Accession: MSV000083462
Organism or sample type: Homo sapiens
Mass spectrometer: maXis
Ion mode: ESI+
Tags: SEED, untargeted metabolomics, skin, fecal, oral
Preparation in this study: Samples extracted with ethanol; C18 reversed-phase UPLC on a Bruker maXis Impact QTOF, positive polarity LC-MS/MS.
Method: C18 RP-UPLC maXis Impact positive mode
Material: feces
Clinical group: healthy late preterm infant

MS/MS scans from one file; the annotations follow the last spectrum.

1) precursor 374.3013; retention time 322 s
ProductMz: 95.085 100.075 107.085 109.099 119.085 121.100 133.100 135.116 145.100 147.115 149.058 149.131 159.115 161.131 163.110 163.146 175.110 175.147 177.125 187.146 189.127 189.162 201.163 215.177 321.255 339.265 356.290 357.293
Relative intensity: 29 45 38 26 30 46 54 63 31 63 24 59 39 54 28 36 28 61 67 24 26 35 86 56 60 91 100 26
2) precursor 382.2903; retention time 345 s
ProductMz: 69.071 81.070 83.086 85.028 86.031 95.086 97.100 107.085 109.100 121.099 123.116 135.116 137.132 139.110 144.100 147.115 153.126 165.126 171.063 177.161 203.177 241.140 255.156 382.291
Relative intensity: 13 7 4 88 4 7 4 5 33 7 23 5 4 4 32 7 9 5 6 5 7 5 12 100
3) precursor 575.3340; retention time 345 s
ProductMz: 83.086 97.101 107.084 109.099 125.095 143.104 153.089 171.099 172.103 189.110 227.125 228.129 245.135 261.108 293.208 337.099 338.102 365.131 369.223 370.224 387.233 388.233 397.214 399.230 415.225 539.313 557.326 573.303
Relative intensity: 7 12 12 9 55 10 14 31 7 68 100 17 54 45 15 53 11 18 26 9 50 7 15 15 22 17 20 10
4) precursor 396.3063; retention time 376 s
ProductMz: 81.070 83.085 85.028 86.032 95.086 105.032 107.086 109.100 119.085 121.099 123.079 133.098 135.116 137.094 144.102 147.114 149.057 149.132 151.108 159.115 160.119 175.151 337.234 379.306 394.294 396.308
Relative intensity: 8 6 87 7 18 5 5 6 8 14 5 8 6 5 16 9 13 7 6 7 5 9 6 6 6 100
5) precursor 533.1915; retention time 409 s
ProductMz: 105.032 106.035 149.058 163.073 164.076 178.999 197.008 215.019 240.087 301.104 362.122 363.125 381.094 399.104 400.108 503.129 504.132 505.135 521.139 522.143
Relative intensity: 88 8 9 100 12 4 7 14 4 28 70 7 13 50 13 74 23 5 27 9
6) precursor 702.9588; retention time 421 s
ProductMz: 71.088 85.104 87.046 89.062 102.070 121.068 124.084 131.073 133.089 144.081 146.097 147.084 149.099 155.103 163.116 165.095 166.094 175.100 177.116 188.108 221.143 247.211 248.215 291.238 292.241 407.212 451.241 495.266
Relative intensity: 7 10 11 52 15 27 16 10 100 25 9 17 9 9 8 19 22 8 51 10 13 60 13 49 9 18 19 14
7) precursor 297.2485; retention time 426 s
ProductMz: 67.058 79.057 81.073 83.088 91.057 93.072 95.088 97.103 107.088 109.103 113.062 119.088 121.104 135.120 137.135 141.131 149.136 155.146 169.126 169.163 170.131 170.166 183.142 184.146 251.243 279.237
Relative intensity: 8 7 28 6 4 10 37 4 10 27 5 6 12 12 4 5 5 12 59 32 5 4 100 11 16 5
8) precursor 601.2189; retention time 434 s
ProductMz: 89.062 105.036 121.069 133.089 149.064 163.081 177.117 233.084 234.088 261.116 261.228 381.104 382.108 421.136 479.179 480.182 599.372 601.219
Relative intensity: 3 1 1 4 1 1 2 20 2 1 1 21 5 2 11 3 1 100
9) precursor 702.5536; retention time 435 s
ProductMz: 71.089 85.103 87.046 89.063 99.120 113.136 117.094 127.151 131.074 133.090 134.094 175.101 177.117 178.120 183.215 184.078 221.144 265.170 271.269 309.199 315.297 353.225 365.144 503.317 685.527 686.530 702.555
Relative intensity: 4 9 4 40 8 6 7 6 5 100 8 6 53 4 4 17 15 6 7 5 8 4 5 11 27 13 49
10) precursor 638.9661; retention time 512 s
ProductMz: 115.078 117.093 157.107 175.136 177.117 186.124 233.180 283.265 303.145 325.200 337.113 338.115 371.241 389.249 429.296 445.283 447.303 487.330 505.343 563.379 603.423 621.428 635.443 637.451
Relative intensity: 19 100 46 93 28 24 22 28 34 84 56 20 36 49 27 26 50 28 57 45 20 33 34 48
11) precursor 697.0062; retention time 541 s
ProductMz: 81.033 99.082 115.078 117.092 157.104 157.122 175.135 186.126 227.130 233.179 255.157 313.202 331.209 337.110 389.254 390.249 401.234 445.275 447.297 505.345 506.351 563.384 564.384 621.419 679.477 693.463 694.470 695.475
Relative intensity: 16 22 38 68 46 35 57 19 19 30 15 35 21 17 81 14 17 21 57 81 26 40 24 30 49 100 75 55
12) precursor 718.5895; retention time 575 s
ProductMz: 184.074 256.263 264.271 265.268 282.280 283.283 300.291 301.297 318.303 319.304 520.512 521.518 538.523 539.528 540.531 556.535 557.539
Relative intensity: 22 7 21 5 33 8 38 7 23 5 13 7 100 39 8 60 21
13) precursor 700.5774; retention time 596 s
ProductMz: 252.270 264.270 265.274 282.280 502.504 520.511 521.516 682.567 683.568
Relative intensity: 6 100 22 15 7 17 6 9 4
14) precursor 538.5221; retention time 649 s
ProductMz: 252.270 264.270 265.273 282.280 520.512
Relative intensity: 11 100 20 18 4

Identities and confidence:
1 (374.3013): Ion formula probably C24H40NO2+. Class: Steroids and steroid derivatives.
Assigned peaks: m/z 95.085 C7H11+; m/z 100.075 C5H10NO+; m/z 107.085 C8H11+; m/z 119.085 C9H11+; m/z 121.100 C9H13+; m/z 133.100 C10H13+; m/z 135.116 C10H15+; m/z 145.100 C11H13+; m/z 147.115 C11H15+; m/z 149.058 C9H9O2+; m/z 149.131 C11H17+; m/z 159.115 C12H15+; m/z 161.131 C12H17+; m/z 163.110 C11H15O+; m/z 163.146 C12H19+; m/z 175.110 C12H15O+ (loss of C12H25NO); m/z 175.147 C13H19+ (loss of C11H21NO2); m/z 177.125 C12H17O+ (loss of C12H23NO); m/z 187.146 C14H19+ (loss of C10H21NO2); m/z 189.127 C13H17O+ (loss of C11H23NO); m/z 189.162 C14H21+ (loss of C10H19NO2); m/z 201.163 C15H21+ (loss of C9H19NO2); m/z 215.177 C16H23+ (loss of C8H17NO2); m/z 321.255 C24H33+ (loss of 2 H2O + NH3); m/z 339.265 C24H35O+ (loss of H2O + NH3); m/z 356.290 C24H38NO+ (loss of H2O)
2 (382.2903): Ion formula C22H40NO4+; adduct and structure open.
Assigned peaks: m/z 69.071 C5H9+; m/z 81.070 C6H9+; m/z 83.086 C6H11+; m/z 85.028 C4H5O2+; m/z 95.086 C7H11+; m/z 97.100 C7H13+; m/z 107.085 C8H11+; m/z 109.100 C8H13+; m/z 121.099 C9H13+; m/z 123.116 C9H15+; m/z 135.116 C10H15+; m/z 137.132 C10H17+; m/z 139.110 C9H15O+; m/z 144.100 C7H14NO2+; m/z 153.126 C10H17O+; m/z 165.126 C11H17O+; m/z 171.063 C8H11O4+; m/z 177.161 C13H21+; m/z 203.177 C15H23+ (loss of C7H17NO4); m/z 241.140 C13H21O4+ (loss of C9H19N); m/z 255.156 C14H23O4+ (loss of C8H17N); m/z 382.291 precursor
3 (575.3340): C29H51O11+; most likely C29H50O11 as [M+H]+. No structure assigned.
Assigned peaks: m/z 83.086 C6H11+; m/z 97.101 C7H13+; m/z 107.084 C8H11+; m/z 109.099 C8H13+; m/z 125.095 C8H13O+; m/z 153.089 C9H13O2+; m/z 171.099 C9H15O3+; m/z 189.110 C9H17O4+; m/z 227.125 C12H19O4+; m/z 245.135 C19H17+; m/z 293.208 C18H29O3+; m/z 369.223 C20H33O6+; m/z 387.233 C20H35O7+ (loss of C9H16O4); m/z 557.326 C29H49O10+ (loss of H2O)
4 (396.3063): Ion formula C23H42NO4+; adduct and structure open. Class: Fatty Acyls.
Assigned peaks: m/z 81.070 C6H9+; m/z 83.085 C6H11+; m/z 85.028 C4H5O2+; m/z 95.086 C7H11+; m/z 105.032 C7H5O+; m/z 107.086 C8H11+; m/z 109.100 C8H13+; m/z 119.085 C9H11+; m/z 121.099 C9H13+; m/z 123.079 C8H11O+; m/z 135.116 C10H15+; m/z 144.102 C7H14NO2+; m/z 149.132 C11H17+; m/z 159.115 C12H15+; m/z 337.234 C20H33O4+ (loss of C3H9N); m/z 396.308 precursor
5 (533.1915): Not annotated.
6 (702.9588): Unassigned.
7 (297.2485): No annotation.
8 (601.2189): Unassigned.
9 (702.5536): Not annotated.
10 (638.9661): Unknown.
11 (697.0062): Unassigned.
12 (718.5895): C40H80NO9+; most likely C40H79NO9 as [M+H]+. No structure assigned. Class: Fatty Acyls.
Assigned peaks: m/z 184.074 C12H10NO+; m/z 256.263 C16H34NO+; m/z 264.271 C18H34N+; m/z 282.280 C18H36NO+; m/z 300.291 C18H38NO2+; m/z 318.303 C18H40NO3+; m/z 520.512 C34H66NO2+ (loss of C6H14O7); m/z 538.523 C34H68NO3+ (loss of C6H12O6); m/z 556.535 C34H70NO4+ (loss of C6H10O5)
13 (700.5774): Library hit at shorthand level: HexCer 18:1;O2/16:0 | C40H77NO8 | [M+H]+. (hexosylceramide).
Assigned peaks: m/z 252.270 C17H34N+; m/z 264.270 C18H34N+; m/z 282.280 C18H36NO+; m/z 520.511 C34H66NO2+ (loss of C6H12O6); m/z 682.567 C40H76NO7+ (loss of H2O)
14 (538.5221): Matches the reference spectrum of Cer 18:1;O2/16:0: C34H67NO3, ion [M+H]+. Double-bond positions are not determined. Class: ceramide.
Assigned peaks: m/z 252.270 C17H34N+; m/z 264.270 C18H34N+; m/z 282.280 C18H36NO+; m/z 520.512 C34H66NO2+ (loss of H2O)
